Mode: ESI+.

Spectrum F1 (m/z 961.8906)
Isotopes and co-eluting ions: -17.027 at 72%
1. 81.0708 = 0.085 [C6H9+]
2. 88.1125 = 0.143 [C5H14N+]
3. 98.1270 = 0.088
4. 102.1281 = 0.340 [C6H16N+]
5. 156.8662 = 0.102
6. 604.5392 = 0.189
7. 605.5408 = 0.407 [C38H71NO4+•]
8. 606.5455 = 0.331 [C38H72NO4+]
9. 633.5758 = 0.340 [C36H77N2O6+]
10. 634.5734 = 0.463 [C40H76NO4+]
11. 660.5983 = 0.522
12. 661.6031 = 1.000 [C42H79NO4+•]
13. 662.6101 = 0.736 [C42H80NO4+]
14. 749.4929 = 0.100
Annotation: Composition C60H117N2O6+; not identified further. This ion alone may not settle the call. Eluted at 910 s. Collision energy 22.5.

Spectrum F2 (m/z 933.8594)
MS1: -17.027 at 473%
1. 69.0702 = 0.033
2. 81.0700 = 0.048 [C6H9+]
3. 83.0859 = 0.031
4. 88.1126 = 0.039
5. 95.0858 = 0.054 [C7H11+]
6. 102.1282 = 0.040 [C6H16N+]
7. 111.1177 = 0.029
8. 121.1010 = 0.028
9. 266.2573 = 0.044
10. 371.7875 = 0.031
11. 407.4540 = 0.029
12. 602.9995 = 0.027
13. 604.5389 = 0.328
14. 605.5424 = 0.551
15. 606.5436 = 0.383 [C38H72NO4+]
16. 631.5638 = 0.107
17. 632.5685 = 0.480
18. 633.5721 = 1.000 [C40H75NO4+•]
19. 634.5764 = 0.614 [C40H76NO4+]
20. 649.5107 = 0.036
21. 651.5360 = 0.039
22. 921.0391 = 0.030
Annotation: Composition C58H113N2O6+; not identified further. This ion alone may not settle the call. Eluted at 892 s. Collision energy 22.5.

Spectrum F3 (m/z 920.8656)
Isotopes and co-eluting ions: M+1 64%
1. 81.0699 = 0.077 [C6H9+]
2. 88.1122 = 0.631
3. 95.0854 = 0.067 [C7H11+]
4. 97.1013 = 0.082 [C7H13+]
5. 109.1012 = 0.082 [C8H13+]
6. 591.5308 = 0.310
7. 593.5475 = 0.770 [C38H73O4+]
8. 605.5533 = 0.694 [C39H73O4+]
9. 619.5667 = 1.000 [C40H75O4+]
10. 621.5829 = 0.738 [C40H77O4+]
11. 633.5799 = 0.636 [C41H77O4+]
12. 647.5957 = 0.236 [C42H79O4+]
Annotation: Composition C58H114NO6+; not identified further. Eluted at 917 s. Collision energy 22.5.

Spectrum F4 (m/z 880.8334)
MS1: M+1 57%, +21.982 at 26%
1. 71.0858 = 0.024
2. 81.0701 = 0.026
3. 83.0858 = 0.024
4. 95.0855 = 0.043 [C7H11+]
5. 97.1012 = 0.028
6. 109.1011 = 0.038
7. 500.1381 = 0.021
8. 551.5055 = 0.028
9. 578.5201 = 0.078
10. 579.5344 = 1.000 [C37H71O4+]
11. 580.5397 = 0.036
12. 581.5416 = 0.075
13. 587.3914 = 0.027
14. 593.5480 = 0.066 [C38H73O4+]
15. 607.5662 = 0.487 [C39H75O4+]
16. 635.5929 = 0.027
17. 762.8674 = 0.023
18. 845.5709 = 0.022
Annotation: [M+NH4]+ of TG 52:0, C55H106O6 (rule-based lipid annotation). Sum composition; the individual chains are not resolved. Eluted at 910 s. Collision energy 22.5.

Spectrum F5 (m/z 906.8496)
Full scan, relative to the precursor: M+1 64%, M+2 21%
1. 69.0700 = 0.015
2. 71.0856 = 0.032
3. 81.0699 = 0.037
4. 83.0855 = 0.034
5. 85.1011 = 0.030
6. 95.0855 = 0.056 [C7H11+]
7. 97.1012 = 0.042 [C7H13+]
8. 109.1011 = 0.042 [C8H13+]
9. 111.1169 = 0.018
10. 123.1167 = 0.026
11. 137.1326 = 0.015
12. 239.2366 = 0.021
13. 265.2523 = 0.043 [C18H33O+]
14. 267.2681 = 0.041 [C18H35O+]
15. 341.3046 = 0.024
16. 577.5189 = 0.182 [C37H69O4+]
17. 579.5344 = 0.218 [C37H71O4+]
18. 605.5501 = 1.000 [C39H73O4+]
19. 606.5540 = 0.018
20. 607.5659 = 0.560 [C39H75O4+]
21. 633.5812 = 0.283 [C41H77O4+]
22. 635.5967 = 0.022
Annotation: [M+NH4]+ of TG 54:1, C57H108O6 (rule-based lipid annotation). Only the total of carbons and double bonds is known. Eluted at 914 s. Collision energy 22.5.

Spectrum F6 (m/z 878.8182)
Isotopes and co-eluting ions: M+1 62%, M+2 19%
1. 69.0700 = 0.038
2. 71.0856 = 0.080 [C5H11+]
3. 81.0699 = 0.084 [C6H9+]
4. 83.0855 = 0.081 [C6H11+]
5. 85.1012 = 0.058 [C6H13+]
6. 95.0855 = 0.125 [C7H11+]
7. 97.1012 = 0.075 [C7H13+]
8. 109.1011 = 0.080 [C8H13+]
9. 111.1168 = 0.037
10. 123.1167 = 0.054 [C9H15+]
11. 239.2366 = 0.088 [C16H31O+]
12. 240.2400 = 0.034
13. 265.2524 = 0.065 [C18H33O+]
14. 267.2679 = 0.042 [C18H35O+]
15. 551.5033 = 0.062 [C35H67O4+]
16. 552.5067 = 0.095
17. 577.5189 = 0.583 [C37H69O4+]
18. 578.5224 = 1.000
19. 579.5343 = 0.561 [C37H71O4+]
20. 580.5379 = 0.968
21. 605.5500 = 0.475 [C39H73O4+]
22. 606.5533 = 0.936
Annotation: triacylglycerol; TG 52:1; C55H104O6; [M+NH4]+. Eluted at 894 s. Collision energy 22.5.

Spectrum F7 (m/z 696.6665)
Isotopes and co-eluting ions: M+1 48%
1. 67.0008 = 0.022
2. 88.1122 = 0.032
3. 135.1177 = 0.040 [C10H15+]
4. 147.1168 = 0.109 [C11H15+]
5. 161.1326 = 0.066 [C12H17+]
6. 358.1044 = 0.029
7. 369.3509 = 1.000 [C27H45+]
8. 491.9447 = 0.027
9. 515.6539 = 0.033
10. 539.2883 = 0.029
11. 557.9578 = 0.033
Annotation: Lipid: CE 20:1 (C47H82O2, [M+NH4]+). The chain is known only by its carbons and double bonds. Eluted at 907 s. Collision energy 22.5.

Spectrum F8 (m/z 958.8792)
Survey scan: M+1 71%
1. 81.0698 = 0.116 [C6H9+]
2. 83.0856 = 0.043 [C6H11+]
3. 95.0858 = 0.122 [C7H11+]
4. 97.1012 = 0.039
5. 109.1012 = 0.093 [C8H13+]
6. 123.1168 = 0.052 [C9H15+]
7. 135.1169 = 0.040
8. 265.2529 = 0.048 [C18H33O+]
9. 339.2891 = 0.082 [C21H39O3+]
10. 575.5043 = 0.148 [C37H67O4+]
11. 579.5328 = 0.089 [C37H71O4+]
12. 603.5343 = 0.230 [C39H71O4+]
13. 605.5505 = 0.548 [C39H73O4+]
14. 629.5408 = 0.052
15. 631.5648 = 0.439 [C41H75O4+]
16. 633.5797 = 0.267 [C41H77O4+]
17. 657.5828 = 0.593 [C43H77O4+]
18. 659.4929 = 0.040
19. 659.5972 = 1.000 [C43H79O4+]
20. 661.6116 = 0.179 [C43H81O4+]
21. 685.6161 = 0.223 [C45H81O4+]
22. 687.6304 = 0.137 [C45H83O4+]
Annotation: Lipid: TG 58:3 (C61H112O6, [M+NH4]+). Only the total of carbons and double bonds is known. Eluted at 915 s. Collision energy 22.5.

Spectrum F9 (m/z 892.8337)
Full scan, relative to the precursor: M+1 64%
1. 65.9505 = 0.030
2. 69.0701 = 0.030
3. 71.0857 = 0.050 [C5H11+]
4. 81.0699 = 0.072 [C6H9+]
5. 83.0855 = 0.063 [C6H11+]
6. 85.1011 = 0.049 [C6H13+]
7. 95.0855 = 0.104 [C7H11+]
8. 97.1012 = 0.064 [C7H13+]
9. 109.1012 = 0.062 [C8H13+]
10. 111.1169 = 0.038
11. 123.1167 = 0.045 [C9H15+]
12. 239.2368 = 0.045 [C16H31O+]
13. 265.2523 = 0.034
14. 267.2682 = 0.040 [C18H35O+]
15. 565.5191 = 0.114 [C36H69O4+]
16. 577.5190 = 0.209 [C37H69O4+]
17. 579.5345 = 0.379 [C37H71O4+]
18. 591.5346 = 1.000 [C38H71O4+]
19. 593.5504 = 0.699 [C38H73O4+]
20. 605.5499 = 0.504 [C39H73O4+]
21. 607.5663 = 0.061 [C39H75O4+]
22. 619.5655 = 0.519 [C40H75O4+]
Annotation: triacylglycerol; TG 53:1; C56H106O6; [M+NH4]+. Eluted at 903 s. Collision energy 22.5.

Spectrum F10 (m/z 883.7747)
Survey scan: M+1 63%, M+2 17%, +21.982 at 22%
1. 577.5226 = 0.029
2. 579.5331 = 0.041
3. 580.5347 = 0.024
4. 581.5387 = 0.021
5. 582.5387 = 0.017
6. 583.5470 = 0.008 [C40H71O2+]
7. 584.5517 = 0.005
8. 599.5011 = 0.059 [C37H68NaO4+]
9. 601.5186 = 0.043
10. 605.5557 = 0.026
11. 608.5554 = 0.008
12. 609.5625 = 0.007
13. 625.4498 = 0.006
14. 627.5329 = 0.051 [C39H72NaO4+]
15. 883.7725 = 1.000 [precursor]
Annotation: Likely formula C55H104O6 ([M+Na]+, ion C55H104NaO6+). Eluted at 894 s. Collision energy 22.5.

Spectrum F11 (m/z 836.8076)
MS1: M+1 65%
1. 71.0857 = 0.080 [C5H11+]
2. 83.0855 = 0.081 [C6H11+]
3. 94.8765 = 0.049
4. 551.4991 = 0.097
5. 563.5413 = 1.000 [C37H71O3+]
6. 589.3895 = 0.059
7. 624.4404 = 0.061
8. 724.4285 = 0.066
Annotation: Likely formula C53H102O5 ([M+NH4]+, ion C53H106NO5+). Eluted at 903 s. Collision energy 22.5.

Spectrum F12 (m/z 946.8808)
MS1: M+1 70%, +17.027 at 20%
1. 88.1121 = 0.993
2. 133.8754 = 0.098
3. 189.8560 = 0.097
4. 212.1236 = 0.093
5. 321.3123 = 0.105
6. 577.5219 = 0.140 [C37H69O4+]
7. 591.5386 = 0.154
8. 619.5664 = 0.424 [C40H75O4+]
9. 631.5719 = 0.124
10. 632.6101 = 0.105
11. 645.5753 = 0.163
12. 647.5960 = 1.000 [C42H79O4+]
13. 659.6012 = 0.330
14. 673.6173 = 0.184
15. 701.2048 = 0.101
Annotation: Composition C60H116NO6+; not identified further. Eluted at 916 s. Collision energy 22.5.

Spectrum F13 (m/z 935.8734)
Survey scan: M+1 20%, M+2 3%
1. 69.0701 = 0.065 [C5H9+]
2. 83.0855 = 0.061 [C6H11+]
3. 95.0856 = 0.073 [C7H11+]
4. 97.1012 = 0.077 [C7H13+]
5. 109.1013 = 0.051 [C8H13+]
6. 265.2532 = 0.066 [C18H33O+]
7. 578.5174 = 0.079 [C36H68NO4+]
8. 579.5246 = 0.144
9. 580.5272 = 0.138 [C36H70NO4+]
10. 604.5378 = 0.074
11. 605.5462 = 0.264 [C34H73N2O6+]
12. 606.5486 = 0.553 [C38H72NO4+]
13. 607.5572 = 0.736
14. 608.5615 = 0.389 [C38H74NO4+]
15. 631.5685 = 0.057
16. 632.5691 = 0.291
17. 633.5737 = 0.652 [C36H77N2O6+]
18. 634.5804 = 0.944 [C40H76NO4+]
19. 635.5878 = 1.000
20. 636.5902 = 0.590 [C40H78NO4+]
21. 661.6003 = 0.227 [C42H79NO4+•]
22. 662.6024 = 0.170
Annotation: Composition C58H115N2O6+; not identified further. This ion alone may not settle the call. Eluted at 912 s. Collision energy 22.5.

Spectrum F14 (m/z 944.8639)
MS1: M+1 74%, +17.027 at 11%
1. 81.0698 = 0.046 [C6H9+]
2. 88.0100 = 0.038
3. 88.1122 = 0.134
4. 95.0855 = 0.078 [C7H11+]
5. 97.1008 = 0.037
6. 109.1008 = 0.042 [C8H13+]
7. 265.2525 = 0.053 [C18H33O+]
8. 407.7834 = 0.036
9. 464.2092 = 0.039
10. 575.5032 = 0.059 [C37H67O4+]
11. 577.5153 = 0.053
12. 589.5164 = 0.057 [C38H69O4+]
13. 591.5333 = 0.166 [C38H71O4+]
14. 603.5344 = 0.202 [C39H71O4+]
15. 605.5496 = 0.168 [C39H73O4+]
16. 617.5506 = 0.367 [C40H73O4+]
17. 619.5649 = 0.197 [C40H75O4+]
18. 631.5662 = 0.412 [C41H75O4+]
19. 643.5629 = 0.219 [C42H75O4+]
20. 645.5823 = 1.000 [C42H77O4+]
21. 671.5897 = 0.165
22. 673.6099 = 0.057 [C44H81O4+]
Annotation: Composition C60H114NO6+; not identified further. Eluted at 905 s. Collision energy 22.5.

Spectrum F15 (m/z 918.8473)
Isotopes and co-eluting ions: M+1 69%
1. 69.0701 = 0.021
2. 71.0858 = 0.021
3. 81.0701 = 0.051 [C6H9+]
4. 83.0856 = 0.050 [C6H11+]
5. 88.1122 = 0.026
6. 95.0856 = 0.075 [C7H11+]
7. 97.1012 = 0.059 [C7H13+]
8. 109.1011 = 0.048 [C8H13+]
9. 111.1169 = 0.028
10. 121.1014 = 0.030
11. 123.1166 = 0.032
12. 135.1170 = 0.028
13. 265.2527 = 0.051 [C18H33O+]
14. 577.5189 = 0.108 [C37H69O4+]
15. 591.5344 = 0.361 [C38H71O4+]
16. 603.5340 = 0.250 [C39H71O4+]
17. 605.5503 = 0.309 [C39H73O4+]
18. 617.5502 = 0.206 [C40H73O4+]
19. 619.5656 = 1.000 [C40H75O4+]
20. 620.5712 = 0.023
21. 631.5658 = 0.208 [C41H75O4+]
22. 645.5814 = 0.137 [C42H77O4+]
Annotation: [M+NH4]+ of TG 55:2, C58H108O6 (rule-based lipid annotation). Sum composition; the individual chains are not resolved. Eluted at 901 s. Collision energy 22.5.

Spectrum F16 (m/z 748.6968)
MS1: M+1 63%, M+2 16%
1. 56.9360 = 0.019
2. 66.0213 = 0.021
3. 95.0854 = 0.035
4. 135.1168 = 0.092 [C10H15+]
5. 147.1166 = 0.114 [C11H15+]
6. 149.1332 = 0.027
7. 161.1326 = 0.097 [C12H17+]
8. 175.1490 = 0.035
9. 189.1626 = 0.029
10. 230.0323 = 0.023
11. 243.2116 = 0.032
12. 257.0208 = 0.021
13. 281.2683 = 0.024
14. 287.2739 = 0.025
15. 295.2007 = 0.024
16. 369.3512 = 1.000 [C27H45+]
17. 378.9994 = 0.026
18. 651.5784 = 0.024
Annotation: Fragments are those of a cholesteryl ester. Mass fits CE 24:3, C51H86O2, as [M+NH4]+. Double-bond position and branching are not determined. Eluted at 911 s. Collision energy 22.5.

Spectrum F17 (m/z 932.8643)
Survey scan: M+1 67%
1. 81.0700 = 0.059 [C6H9+]
2. 83.0857 = 0.062 [C6H11+]
3. 85.1012 = 0.042 [C6H13+]
4. 95.0856 = 0.089 [C7H11+]
5. 97.1011 = 0.060 [C7H13+]
6. 109.1011 = 0.059 [C8H13+]
7. 111.1169 = 0.046 [C8H15+]
8. 121.1011 = 0.053 [C9H13+]
9. 123.1170 = 0.051 [C9H15+]
10. 265.2532 = 0.083 [C18H33O+]
11. 341.3044 = 0.037
12. 549.4869 = 0.036
13. 575.5010 = 0.047 [C37H67O4+]
14. 577.5194 = 0.172 [C37H69O4+]
15. 579.5359 = 0.137 [C37H71O4+]
16. 603.5352 = 0.253 [C39H71O4+]
17. 605.5503 = 0.722 [C39H73O4+]
18. 607.5673 = 0.136 [C39H75O4+]
19. 631.5663 = 0.740 [C41H75O4+]
20. 633.5818 = 1.000 [C41H77O4+]
21. 659.5977 = 0.271 [C43H79O4+]
22. 661.6125 = 0.145 [C43H81O4+]
Annotation: triacylglycerol; TG 56:2; C59H110O6; [M+NH4]+. Eluted at 915 s. Collision energy 22.5.

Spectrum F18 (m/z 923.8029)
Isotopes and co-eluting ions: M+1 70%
1. 74.0963 = 0.014
2. 88.1123 = 0.020
3. 109.1010 = 0.012 [C8H13+]
4. 191.8143 = 0.013
5. 207.7893 = 0.013
6. 627.5362 = 0.018 [C41H71O4+]
7. 641.5496 = 0.068
8. 663.9093 = 0.017
9. 800.2739 = 0.015
10. 923.8035 = 1.000 [precursor]
Annotation: Tentative composition C58H108NaO6+. Eluted at 902 s. Collision energy 22.5.

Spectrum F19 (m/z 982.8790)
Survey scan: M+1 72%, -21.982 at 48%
1. 69.0945 = 0.126
2. 71.0858 = 0.147 [C5H11+]
3. 81.0703 = 0.223 [C6H9+]
4. 83.0853 = 0.203 [C6H11+]
5. 93.0701 = 0.207 [C7H9+]
6. 95.0858 = 0.262 [C7H11+]
7. 210.8626 = 0.142
8. 313.7042 = 0.142
9. 395.0173 = 0.139
10. 515.9167 = 0.162
11. 567.9999 = 0.180
12. 583.6086 = 0.163
13. 605.5424 = 0.556
14. 607.5654 = 0.293 [C39H75O4+]
15. 655.5536 = 0.172 [C42H73NO4+•]
16. 659.5976 = 0.330 [C43H79O4+]
17. 681.5798 = 1.000 [C45H77O4+]
18. 683.5925 = 0.780
19. 709.6050 = 0.236
Annotation: Level 3: TG 60:5 | C63H112O6 | [M+NH4]+. Sum composition; the individual chains are not resolved. Eluted at 904 s. Collision energy 22.5.

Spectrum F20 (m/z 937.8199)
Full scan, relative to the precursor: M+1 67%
1. 78.0135 = 0.017
2. 627.5368 = 0.027 [C41H71O4+]
3. 653.5499 = 0.019 [C41H74NaO4+]
4. 937.8182 = 1.000 [precursor]
Annotation: Tentative composition C59H110NaO6+. Eluted at 916 s. Collision energy 22.5.

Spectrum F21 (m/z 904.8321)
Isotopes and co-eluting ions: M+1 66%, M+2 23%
1. 67.0595 = 0.025
2. 71.0856 = 0.025
3. 81.0699 = 0.042 [C6H9+]
4. 83.0855 = 0.038
5. 95.0855 = 0.055 [C7H11+]
6. 97.1012 = 0.035
7. 109.1011 = 0.040 [C8H13+]
8. 121.1012 = 0.029
9. 123.1167 = 0.025
10. 135.1167 = 0.029
11. 247.2420 = 0.027
12. 265.2523 = 0.071 [C18H33O+]
13. 267.2678 = 0.023
14. 339.2889 = 0.033
15. 341.3048 = 0.036
16. 577.5191 = 0.205 [C37H69O4+]
17. 579.5344 = 0.087 [C37H71O4+]
18. 603.5347 = 0.477 [C39H71O4+]
19. 605.5504 = 1.000 [C39H73O4+]
20. 607.5664 = 0.028
21. 631.5659 = 0.181 [C41H75O4+]
22. 633.5810 = 0.039
Annotation: triacylglycerol; TG 54:2; C57H106O6; [M+NH4]+. Eluted at 898 s. Collision energy 22.5.

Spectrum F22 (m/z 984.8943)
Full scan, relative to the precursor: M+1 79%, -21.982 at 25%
1. 81.0699 = 0.049 [C6H9+]
2. 83.0857 = 0.030
3. 95.0854 = 0.079 [C7H11+]
4. 97.1012 = 0.023
5. 109.1010 = 0.023
6. 121.1012 = 0.031
7. 135.1167 = 0.027
8. 265.2526 = 0.054 [C18H33O+]
9. 293.2831 = 0.025
10. 534.3738 = 0.028
11. 577.5139 = 0.031
12. 601.5157 = 0.083 [C39H69O4+]
13. 603.5355 = 0.397 [C39H71O4+]
14. 605.5476 = 0.035
15. 629.5499 = 0.101 [C41H73O4+]
16. 631.5643 = 0.229 [C41H75O4+]
17. 657.5836 = 0.217 [C43H77O4+]
18. 659.5925 = 0.109
19. 685.6130 = 1.000 [C45H81O4+]
20. 687.6323 = 0.156 [C45H83O4+]
21. 711.6219 = 0.044
22. 713.6418 = 0.030
Annotation: Level 3: TG 60:4 | C63H114O6 | [M+NH4]+. Eluted at 912 s. Collision energy 22.5.

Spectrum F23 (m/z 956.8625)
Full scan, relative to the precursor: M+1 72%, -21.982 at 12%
1. 69.0699 = 0.052 [C5H9+]
2. 73.0651 = 0.051 [C4H9O+]
3. 81.0698 = 0.106 [C6H9+]
4. 83.0854 = 0.070 [C6H11+]
5. 95.0854 = 0.093 [C7H11+]
6. 109.1012 = 0.092 [C8H13+]
7. 121.1012 = 0.062 [C9H13+]
8. 135.1169 = 0.069 [C10H15+]
9. 265.2522 = 0.092 [C18H33O+]
10. 339.2889 = 0.063 [C21H39O3+]
11. 345.3163 = 0.055 [C24H41O+]
12. 577.5186 = 0.335 [C37H69O4+]
13. 601.5141 = 0.076
14. 603.5339 = 0.321 [C39H71O4+]
15. 605.5516 = 0.105 [C39H73O4+]
16. 629.5502 = 0.264 [C41H73O4+]
17. 631.5652 = 0.255 [C41H75O4+]
18. 655.5665 = 0.109 [C43H75O4+]
19. 657.5815 = 1.000 [C43H77O4+]
20. 659.5941 = 0.125 [C43H79O4+]
21. 683.5974 = 0.269 [C45H79O4+]
22. 685.6105 = 0.055 [C45H81O4+]
Annotation: triacylglycerol; TG 58:4; C61H110O6; [M+NH4]+. Sum composition; the individual chains are not resolved. Eluted at 898 s. Collision energy 22.5.

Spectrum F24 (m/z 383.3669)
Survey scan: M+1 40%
1. 81.0701 = 0.043 [C6H9+]
2. 95.0858 = 0.099 [C7H11+]
3. 107.0846 = 0.037 [C8H11+]
4. 109.1007 = 0.038 [C8H13+]
5. 121.1017 = 0.030 [C9H13+]
6. 123.1165 = 0.042 [C9H15+]
7. 135.1167 = 0.036 [C10H15+]
8. 149.1326 = 0.042 [C11H17+]
9. 163.1487 = 0.050 [C12H19+]
10. 175.1484 = 0.037 [C13H19+]
11. 177.1642 = 0.026 [C13H21+]
12. 189.1634 = 0.047 [C14H21+]
13. 193.1953 = 0.033 [C14H25+]
14. 203.1798 = 0.038 [C15H23+]
15. 205.1955 = 0.041 [C15H25+]
16. 217.1952 = 0.049 [C16H25+]
17. 229.1956 = 0.092 [C17H25+]
18. 271.2424 = 0.057 [C20H31+]
19. 287.2745 = 0.103 [C21H35+]
20. 301.2891 = 0.483 [C22H37+]
21. 313.2893 = 0.235 [C23H37+]
22. 383.3671 = 1.000 [precursor]
Annotation: Composition C28H47+; not identified further. Eluted at 894 s. Collision energy 22.5.

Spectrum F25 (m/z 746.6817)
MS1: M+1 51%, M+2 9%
1. 56.9082 = 0.035
2. 88.1228 = 0.046
3. 107.9041 = 0.044
4. 137.1326 = 0.045 [C10H17+]
5. 147.1168 = 0.053 [C11H15+]
6. 369.3518 = 1.000 [C27H45+]
7. 379.0414 = 0.049
8. 534.7729 = 0.078
9. 730.1082 = 0.049
Annotation: cholesteryl ester; CE 24:4; C51H84O2; [M+NH4]+. Eluted at 892 s. Collision energy 22.5.

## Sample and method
Species: Homo sapiens
Mass spectrometer: Thermo Q Exactive Orbitrap
Run details: method: Reversed phase; Acquity CSH C18 (100 x 2.1mm, 1.7um); strain: HepG2; time: 24 h; material: HepG2 cells; treatment: desaturase inhibitor
Data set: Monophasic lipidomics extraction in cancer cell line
